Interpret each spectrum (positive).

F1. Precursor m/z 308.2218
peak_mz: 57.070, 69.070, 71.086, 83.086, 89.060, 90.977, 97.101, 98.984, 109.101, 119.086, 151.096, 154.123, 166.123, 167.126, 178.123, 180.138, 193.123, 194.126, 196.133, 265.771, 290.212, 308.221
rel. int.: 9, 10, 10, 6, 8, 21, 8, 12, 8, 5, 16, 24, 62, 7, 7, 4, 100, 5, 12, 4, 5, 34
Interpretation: Main product ions: 196.133 C11H18NO2+, 193.123 C12H17O2+, 166.123 C10H16NO+, 154.123 C9H16NO+, 71.086 C5H11+, 69.070 C5H9+. The ion is C18H30NO3+. Observed at 318 s.

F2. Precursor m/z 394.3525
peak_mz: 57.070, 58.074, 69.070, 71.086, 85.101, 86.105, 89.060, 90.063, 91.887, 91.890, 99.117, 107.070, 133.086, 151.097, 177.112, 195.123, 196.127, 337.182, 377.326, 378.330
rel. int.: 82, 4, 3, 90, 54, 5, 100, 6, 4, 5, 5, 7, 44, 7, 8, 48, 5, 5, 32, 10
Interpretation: Assigned ions: 195.123 C8H19O5+, 85.101 C6H13+, 71.086 C5H11+, 57.070 C4H9+. Ion C21H48NO5+, likely [M+NH4]+ of C21H44O5; structure open. Class: Organooxygen compounds. Observed at 362 s.
Structure candidates for C21H44O5 [M+NH4]+, most likely first: 2-[2-[2-(2-tridecoxyethoxy)ethoxy]ethoxy]ethanol, CCCCCCCCCCCCCOCCOCCOCCOCCO (30%); 2-[2-[2-[2-(11-methyldodecoxy)ethoxy]ethoxy]ethoxy]ethanol, CC(C)CCCCCCCCCCOCCOCCOCCOCCO (5%); other (65%)

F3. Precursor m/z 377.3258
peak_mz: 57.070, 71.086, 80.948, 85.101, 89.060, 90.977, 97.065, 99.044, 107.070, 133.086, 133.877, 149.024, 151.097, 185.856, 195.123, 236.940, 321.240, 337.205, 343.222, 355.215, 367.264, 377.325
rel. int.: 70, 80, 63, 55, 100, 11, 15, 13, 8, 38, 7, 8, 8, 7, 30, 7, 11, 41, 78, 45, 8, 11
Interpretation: Fragments: 71.086 C5H11+, 57.070 C4H9+. Ion C21H45O5+, likely [M+H]+ of C21H44O5; structure open. Class: Organooxygen compounds. Observed at 364 s.
Structure candidates for C21H44O5 [M+H]+, most likely first: 2-[2-[2-(2-tridecoxyethoxy)ethoxy]ethoxy]ethanol, CCCCCCCCCCCCCOCCOCCOCCOCCO (50%); 2-[2-[2-[2-(11-methyldodecoxy)ethoxy]ethoxy]ethoxy]ethanol, CC(C)CCCCCCCCCCOCCOCCOCCOCCO (3%); other (47%)

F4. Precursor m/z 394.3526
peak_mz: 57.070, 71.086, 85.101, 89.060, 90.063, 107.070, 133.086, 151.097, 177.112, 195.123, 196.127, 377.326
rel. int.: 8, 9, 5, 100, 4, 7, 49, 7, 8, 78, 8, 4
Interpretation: Assigned ions: 195.123 C8H19O5+, 71.086 C5H11+. Ion C21H48NO5+, likely [M+NH4]+ of C21H44O5; structure open. Class: Organooxygen compounds. Observed at 383 s.
Structure candidates for C21H44O5 [M+NH4]+, most likely first: 2-[2-[2-(2-tridecoxyethoxy)ethoxy]ethoxy]ethanol, CCCCCCCCCCCCCOCCOCCOCCOCCO (30%); 2-[2-[2-[2-(11-methyldodecoxy)ethoxy]ethoxy]ethoxy]ethanol, CC(C)CCCCCCCCCCOCCOCCOCCOCCO (5%); other (65%)

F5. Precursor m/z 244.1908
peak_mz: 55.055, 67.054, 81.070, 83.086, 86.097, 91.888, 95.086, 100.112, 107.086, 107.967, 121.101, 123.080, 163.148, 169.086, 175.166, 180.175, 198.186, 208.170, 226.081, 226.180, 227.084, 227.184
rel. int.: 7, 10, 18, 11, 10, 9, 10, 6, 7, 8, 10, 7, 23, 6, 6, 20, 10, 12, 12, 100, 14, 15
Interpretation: Assigned ions: 226.180 C13H24NO2+, 180.175 C12H22N+, 163.148 C12H19+. Ion C13H26NO3+, likely [M+H]+ of C13H25NO3; structure open. Class: Fatty Acyls. Observed at 270 s.
Structure candidates for C13H25NO3 [M+H]+, most likely first: 13-amino-13-oxotridecanoic acid, NC(=O)CCCCCCCCCCCC(=O)O (in silico) (21%); other (79%)

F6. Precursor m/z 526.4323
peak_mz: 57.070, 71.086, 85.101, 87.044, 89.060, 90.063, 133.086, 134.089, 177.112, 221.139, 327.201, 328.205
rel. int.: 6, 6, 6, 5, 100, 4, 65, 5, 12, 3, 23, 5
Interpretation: Main product ions: 327.201 C14H31O8+, 85.101 C6H13+, 71.086 C5H11+, 57.070 C4H9+. Ion C27H60NO8+, likely [M+NH4]+ of C27H56O8; structure open. Class: Organooxygen compounds. Observed at 379 s.
Structure candidates for C27H56O8 [M+NH4]+, most likely first: CCCCCCCCCCCCCOCCOCCOCCOCCOCCOCCOCCO (19%); CCCCCCCCCCCC(C)OCCOCCOCCOCCOCCOCCOCCO (in silico) (10%); other (71%)

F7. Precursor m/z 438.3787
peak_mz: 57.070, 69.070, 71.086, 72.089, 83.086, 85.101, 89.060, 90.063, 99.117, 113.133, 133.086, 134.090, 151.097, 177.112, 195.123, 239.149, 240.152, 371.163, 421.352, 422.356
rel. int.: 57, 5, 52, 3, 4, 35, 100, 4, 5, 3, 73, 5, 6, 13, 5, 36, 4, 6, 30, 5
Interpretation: Peaks explained: 71.086 C5H11+, 57.070 C4H9+. Ion C23H52NO6+, likely [M+NH4]+ of C23H48O6; structure open. Class: Organooxygen compounds. Observed at 361 s.
Structure candidates for C23H48O6 [M+NH4]+, most likely first: 2-[2-[2-[2-(2-tridecoxyethoxy)ethoxy]ethoxy]ethoxy]ethanol, CCCCCCCCCCCCCOCCOCCOCCOCCOCCO (30%); other (70%)

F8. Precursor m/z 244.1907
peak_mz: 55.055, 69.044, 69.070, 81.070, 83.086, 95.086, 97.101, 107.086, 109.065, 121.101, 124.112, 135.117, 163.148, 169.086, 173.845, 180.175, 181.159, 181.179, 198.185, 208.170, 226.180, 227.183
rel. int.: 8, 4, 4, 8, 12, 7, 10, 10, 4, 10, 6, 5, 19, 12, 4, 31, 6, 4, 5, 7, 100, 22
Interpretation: Main product ions: 226.180 C13H24NO2+, 180.175 C12H22N+, 163.148 C12H19+, 121.101 C9H13+, 97.101 C7H13+, 83.086 C6H11+. Ion C13H26NO3+, likely [M+H]+ of C13H25NO3; structure open. Class: Fatty Acyls. Observed at 357 s.
Structure candidates for C13H25NO3 [M+H]+, most likely first: 13-amino-13-oxotridecanoic acid, NC(=O)CCCCCCCCCCCC(=O)O (in silico) (21%); other (79%)

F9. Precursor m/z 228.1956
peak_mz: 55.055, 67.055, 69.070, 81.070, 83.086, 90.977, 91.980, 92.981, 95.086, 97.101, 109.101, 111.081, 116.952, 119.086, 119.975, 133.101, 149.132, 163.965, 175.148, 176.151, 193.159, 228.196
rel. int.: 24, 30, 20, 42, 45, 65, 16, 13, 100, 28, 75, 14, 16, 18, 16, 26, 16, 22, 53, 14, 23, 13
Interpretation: Fragment formulas: 175.148 C13H19+, 109.101 C8H13+, 95.086 C7H11+, 83.086 C6H11+, 81.070 C6H9+, 67.055 C5H7+. The ion is C13H26NO2+. Observed at 337 s.

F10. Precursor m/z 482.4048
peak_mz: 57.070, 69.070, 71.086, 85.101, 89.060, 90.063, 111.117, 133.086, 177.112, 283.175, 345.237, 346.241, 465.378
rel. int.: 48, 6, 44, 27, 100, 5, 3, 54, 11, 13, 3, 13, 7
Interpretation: Peaks explained: 283.175 C12H27O7+, 85.101 C6H13+, 71.086 C5H11+, 57.070 C4H9+. Ion C25H56NO7+, likely [M+NH4]+ of C25H52O7; structure open. Class: Organooxygen compounds. Observed at 361 s.
Structure candidates for C25H52O7 [M+NH4]+, most likely first: CCCCCCCCCCCCCOCCOCCOCCOCCOCCOCCO (30%); CC(C)CCCCCCCCCCOCCOCCOCCOCCOCCOCCO (11%); other (59%)

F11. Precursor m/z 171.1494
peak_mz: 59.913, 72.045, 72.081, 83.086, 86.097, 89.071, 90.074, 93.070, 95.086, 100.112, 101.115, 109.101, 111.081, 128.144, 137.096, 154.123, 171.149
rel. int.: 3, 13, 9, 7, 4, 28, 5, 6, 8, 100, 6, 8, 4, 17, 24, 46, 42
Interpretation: Fragment formulas: 154.123 C9H16NO+, 128.144 C8H18N+, 100.112 C6H14N+, 89.071 C3H9N2O+. Ion C9H19N2O+, likely [M+H]+ of C9H18N2O; structure open. Observed at 386 s.

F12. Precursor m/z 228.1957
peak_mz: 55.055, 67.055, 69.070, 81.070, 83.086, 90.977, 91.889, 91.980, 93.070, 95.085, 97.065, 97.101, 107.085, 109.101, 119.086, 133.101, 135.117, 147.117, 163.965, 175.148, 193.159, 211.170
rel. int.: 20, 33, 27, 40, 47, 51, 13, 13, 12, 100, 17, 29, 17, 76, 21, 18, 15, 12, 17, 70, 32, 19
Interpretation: Main product ions: 175.148 C13H19+, 109.101 C8H13+, 95.085 C7H11+, 83.086 C6H11+, 81.070 C6H9+, 67.055 C5H7+. The ion is C13H26NO2+. Observed at 308 s.

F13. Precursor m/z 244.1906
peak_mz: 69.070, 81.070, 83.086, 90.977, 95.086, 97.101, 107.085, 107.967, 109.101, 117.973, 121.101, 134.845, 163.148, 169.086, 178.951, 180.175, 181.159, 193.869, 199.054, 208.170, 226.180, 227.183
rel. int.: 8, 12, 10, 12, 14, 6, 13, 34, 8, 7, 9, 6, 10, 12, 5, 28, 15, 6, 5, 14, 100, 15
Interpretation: Fragment formulas: 226.180 C13H24NO2+, 181.159 C12H21O+, 180.175 C12H22N+. Ion C13H26NO3+, likely [M+H]+ of C13H25NO3; structure open. Class: Fatty Acyls. Observed at 308 s.
Structure candidates for C13H25NO3 [M+H]+, most likely first: 13-amino-13-oxotridecanoic acid, NC(=O)CCCCCCCCCCCC(=O)O (in silico) (13%); N-Undecanoylglycine, CCCCCCCCCCC(=O)NCC(=O)O (5%); other (82%)

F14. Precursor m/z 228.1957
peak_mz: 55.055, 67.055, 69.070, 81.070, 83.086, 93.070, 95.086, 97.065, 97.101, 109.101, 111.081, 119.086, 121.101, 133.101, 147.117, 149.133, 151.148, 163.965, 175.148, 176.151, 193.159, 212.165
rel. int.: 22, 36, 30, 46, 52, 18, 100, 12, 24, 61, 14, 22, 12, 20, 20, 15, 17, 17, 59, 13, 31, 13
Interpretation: Assigned ions: 109.101 C8H13+, 95.086 C7H11+. The ion is C13H26NO2+. Class: Fatty Acyls. Observed at 355 s.

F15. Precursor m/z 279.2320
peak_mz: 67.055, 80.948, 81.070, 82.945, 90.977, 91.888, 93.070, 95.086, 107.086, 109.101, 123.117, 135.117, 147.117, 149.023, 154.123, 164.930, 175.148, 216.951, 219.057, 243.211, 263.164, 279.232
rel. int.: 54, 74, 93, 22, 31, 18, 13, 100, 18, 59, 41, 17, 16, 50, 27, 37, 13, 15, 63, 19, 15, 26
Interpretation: Peaks explained: 95.086 C7H11+, 81.070 C6H9+. The ion is C18H31O2+. Observed at 256 s.

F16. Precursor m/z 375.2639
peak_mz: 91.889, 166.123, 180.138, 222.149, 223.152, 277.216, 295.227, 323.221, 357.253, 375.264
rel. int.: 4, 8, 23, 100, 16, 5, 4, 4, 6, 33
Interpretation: Peaks explained: 357.253 C22H33N2O2+, 295.227 C18H31O3+, 277.216 C18H29O2+, 222.149 C13H20NO2+, 180.138 C11H18NO+, 166.123 C10H16NO+. Ion C22H35N2O3+, likely [M+H]+ of C22H34N2O3; structure open. Observed at 287 s.

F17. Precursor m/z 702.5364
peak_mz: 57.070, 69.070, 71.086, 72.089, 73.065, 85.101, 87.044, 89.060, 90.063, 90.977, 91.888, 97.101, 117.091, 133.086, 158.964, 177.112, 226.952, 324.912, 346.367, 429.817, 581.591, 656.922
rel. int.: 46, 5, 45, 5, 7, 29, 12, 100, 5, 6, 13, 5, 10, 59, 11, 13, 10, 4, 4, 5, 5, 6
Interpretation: Main product ions: 133.086 C6H13O3+, 89.060 C4H9O2+, 57.070 C4H9+. Ion C35H76NO12+, likely [M+NH4]+ of C35H72O12; structure open. Class: Organooxygen compounds. Observed at 352 s.
Structure candidates for C35H72O12 [M+NH4]+, most likely first: CCCCCCCCCCCCCOCCOCCOCCOCCOCCOCCOCCOCCOCCOCCOCCO (30%); CC(C)CCCCCCCCCCOCCOCCOCCOCCOCCOCCOCCOCCOCCOCCOCCO (8%); other (62%)

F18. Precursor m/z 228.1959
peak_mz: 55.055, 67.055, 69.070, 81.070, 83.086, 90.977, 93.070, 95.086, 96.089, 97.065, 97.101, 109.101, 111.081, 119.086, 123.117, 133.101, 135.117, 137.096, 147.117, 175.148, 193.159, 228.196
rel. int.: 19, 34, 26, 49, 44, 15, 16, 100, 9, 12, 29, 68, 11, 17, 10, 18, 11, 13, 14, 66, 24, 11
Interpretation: Fragment formulas: 175.148 C13H19+, 109.101 C8H13+, 95.086 C7H11+. The ion is C13H26NO2+. Class: Fatty Acyls. Observed at 258 s.

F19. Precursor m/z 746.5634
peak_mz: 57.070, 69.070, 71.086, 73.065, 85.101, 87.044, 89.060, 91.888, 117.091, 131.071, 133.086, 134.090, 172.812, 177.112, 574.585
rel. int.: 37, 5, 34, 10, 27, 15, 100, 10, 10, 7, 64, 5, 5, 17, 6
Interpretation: Fragment formulas: 133.086 C6H13O3+, 89.060 C4H9O2+. Ion C37H80NO13+, likely [M+NH4]+ of C37H76O13; structure open. Class: Organooxygen compounds. Observed at 351 s.
Structure candidates for C37H76O13 [M+NH4]+, most likely first: CCCCCCCCCCCCCOCCOCCOCCOCCOCCOCCOCCOCCOCCOCCOCCOCCO (30%); CC(C)CCCCCCCCCCOCCOCCOCCOCCOCCOCCOCCOCCOCCOCCOCCOCCO (6%); other (64%)

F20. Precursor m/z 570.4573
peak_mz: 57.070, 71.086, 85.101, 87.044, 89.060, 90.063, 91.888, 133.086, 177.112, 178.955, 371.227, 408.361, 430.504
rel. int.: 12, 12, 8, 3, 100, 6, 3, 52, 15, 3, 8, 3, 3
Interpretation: Fragment formulas: 177.112 C8H17O4+, 133.086 C6H13O3+, 89.060 C4H9O2+. Ion C29H64NO9+, likely [M+NH4]+ of C29H60O9; structure open. Class: Organooxygen compounds. Observed at 380 s.
Structure candidates for C29H60O9 [M+NH4]+, most likely first: CCCCCCCCCCCC(C)OCCOCCOCCOCCOCCOCCOCCOCCO (26%); CCCCCCCCCCCCCOCCOCCOCCOCCOCCOCCOCCOCCO (14%); CCCCCCCCCCC(CC)OCCOCCOCCOCCOCCOCCOCCOCCO (in silico) (4%); CCCCCCC(CCCCCC)OCCOCCOCCOCCOCCOCCOCCOCCO (in silico) (3%); other (53%)

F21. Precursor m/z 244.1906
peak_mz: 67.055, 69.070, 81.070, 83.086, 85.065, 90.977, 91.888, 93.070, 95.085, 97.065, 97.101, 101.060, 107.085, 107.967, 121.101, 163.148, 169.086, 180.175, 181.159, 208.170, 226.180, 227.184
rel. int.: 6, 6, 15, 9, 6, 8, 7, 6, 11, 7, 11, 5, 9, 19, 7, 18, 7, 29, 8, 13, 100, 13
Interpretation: Fragments: 226.180 C13H24NO2+, 180.175 C12H22N+, 163.148 C12H19+, 81.070 C6H9+. Ion C13H26NO3+, likely [M+H]+ of C13H25NO3; structure open. Class: Fatty Acyls. Observed at 257 s.
Structure candidates for C13H25NO3 [M+H]+, most likely first: 13-amino-13-oxotridecanoic acid, NC(=O)CCCCCCCCCCCC(=O)O (in silico) (21%); other (79%)

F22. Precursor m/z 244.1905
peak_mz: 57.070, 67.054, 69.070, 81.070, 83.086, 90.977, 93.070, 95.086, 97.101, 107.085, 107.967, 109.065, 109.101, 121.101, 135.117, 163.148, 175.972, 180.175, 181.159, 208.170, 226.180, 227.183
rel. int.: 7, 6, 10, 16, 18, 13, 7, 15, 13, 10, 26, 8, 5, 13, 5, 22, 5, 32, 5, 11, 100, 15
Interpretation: Peaks explained: 226.180 C13H24NO2+, 180.175 C12H22N+, 163.148 C12H19+, 95.086 C7H11+, 83.086 C6H11+, 81.070 C6H9+. Ion C13H26NO3+, likely [M+H]+ of C13H25NO3; structure open. Class: Fatty Acyls. Observed at 339 s.
Structure candidates for C13H25NO3 [M+H]+, most likely first: 13-amino-13-oxotridecanoic acid, NC(=O)CCCCCCCCCCCC(=O)O (in silico) (21%); other (79%)

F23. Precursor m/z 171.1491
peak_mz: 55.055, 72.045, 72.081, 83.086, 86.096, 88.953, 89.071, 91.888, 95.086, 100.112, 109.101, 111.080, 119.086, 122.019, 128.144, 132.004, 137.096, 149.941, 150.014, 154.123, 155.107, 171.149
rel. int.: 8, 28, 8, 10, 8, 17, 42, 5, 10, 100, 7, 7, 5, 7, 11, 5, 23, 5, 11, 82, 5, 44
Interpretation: Main product ions: 154.123 C9H16NO+, 100.112 C6H14N+, 89.071 C3H9N2O+, 72.045 C3H6NO+. Ion C9H19N2O+, likely [M+H]+ of C9H18N2O; structure open. Observed at 351 s.

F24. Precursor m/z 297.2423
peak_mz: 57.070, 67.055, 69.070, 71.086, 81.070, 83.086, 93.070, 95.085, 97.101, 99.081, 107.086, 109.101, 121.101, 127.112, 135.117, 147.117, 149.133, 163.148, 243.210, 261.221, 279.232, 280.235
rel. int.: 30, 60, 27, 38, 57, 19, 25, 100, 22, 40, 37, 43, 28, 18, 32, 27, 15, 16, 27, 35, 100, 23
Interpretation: Fragments: 279.232 C18H31O2+, 95.085 C7H11+. The ion is C18H33O3+. Observed at 288 s.

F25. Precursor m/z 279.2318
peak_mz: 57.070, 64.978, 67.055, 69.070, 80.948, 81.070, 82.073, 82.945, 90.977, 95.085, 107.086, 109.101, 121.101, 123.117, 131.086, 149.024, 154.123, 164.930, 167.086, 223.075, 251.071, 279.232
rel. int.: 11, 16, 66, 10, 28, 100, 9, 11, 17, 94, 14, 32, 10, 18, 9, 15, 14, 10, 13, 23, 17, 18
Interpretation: The ion is C18H31O2+. Class: Fatty Acyls. Observed at 323 s.

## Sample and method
Species: Homo sapiens
Mass spectrometer: Q Exactive
Preparation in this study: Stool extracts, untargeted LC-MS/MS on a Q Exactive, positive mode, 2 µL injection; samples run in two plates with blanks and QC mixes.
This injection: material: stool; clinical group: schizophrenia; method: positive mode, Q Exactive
Data set: Schizophrenia and aging study
